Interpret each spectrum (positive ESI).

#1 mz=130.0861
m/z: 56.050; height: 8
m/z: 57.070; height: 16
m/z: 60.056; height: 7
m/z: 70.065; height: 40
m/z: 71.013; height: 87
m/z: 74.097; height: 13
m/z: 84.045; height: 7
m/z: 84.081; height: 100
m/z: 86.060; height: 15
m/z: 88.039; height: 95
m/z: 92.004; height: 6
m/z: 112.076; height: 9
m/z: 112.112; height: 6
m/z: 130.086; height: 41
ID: The ion is C6H12NO2+. Possibly formed in the source. Confidence 1.00. tR 10.2 min. Collision energy 53.
Peaks: 130.086 = precursor; 112.076 = C6H10NO+; 88.039 = C3H6NO2+; 86.060 = C4H8NO+; 84.081 = C5H10N+; 84.045 = C4H6NO+; 74.097 = C4H12N+; 71.013 = C3H3O2+; 70.065 = C4H8N+; 57.070 = C4H9+; 56.050 = C3H6N+

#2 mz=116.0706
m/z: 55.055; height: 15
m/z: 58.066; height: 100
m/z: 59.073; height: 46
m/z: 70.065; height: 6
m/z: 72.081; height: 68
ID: The ion is C5H10NO2+. Possibly formed in the source. Confidence 1.00. tR 10.2 min. Collision energy 53.
Peaks: 72.081 = C4H10N+; 70.065 = C4H8N+; 58.066 = C3H8N+; 55.055 = C4H7+

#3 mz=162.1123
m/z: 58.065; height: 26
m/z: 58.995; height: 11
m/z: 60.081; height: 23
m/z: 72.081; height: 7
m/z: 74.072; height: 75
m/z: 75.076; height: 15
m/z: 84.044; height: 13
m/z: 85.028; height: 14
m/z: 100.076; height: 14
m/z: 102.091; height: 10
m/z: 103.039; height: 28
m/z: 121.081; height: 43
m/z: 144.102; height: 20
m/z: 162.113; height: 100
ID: The ion is C7H16NO3+. Confidence 1.00. tR 10.2 min. Collision energy 53.
Peaks: 162.113 = precursor; 144.102 = C7H14NO2+; 103.039 = C4H7O3+; 102.091 = C5H12NO+; 100.076 = C5H10NO+; 85.028 = C4H5O2+; 84.044 = C4H6NO+; 72.081 = C4H10N+; 60.081 = C3H10N+; 58.065 = C3H8N+

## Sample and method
Organism or sample type: Mus musculus
MS platform: Thermo Q Exactive Orbitrap
Preparation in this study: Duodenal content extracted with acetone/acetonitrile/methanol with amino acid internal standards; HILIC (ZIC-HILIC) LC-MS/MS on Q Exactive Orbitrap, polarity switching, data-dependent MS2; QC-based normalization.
Treatment: intracerebroventricular leptin
Material: duodenum intestinal content
Time: 4 h after injection
Dose: 3 µg per mouse
This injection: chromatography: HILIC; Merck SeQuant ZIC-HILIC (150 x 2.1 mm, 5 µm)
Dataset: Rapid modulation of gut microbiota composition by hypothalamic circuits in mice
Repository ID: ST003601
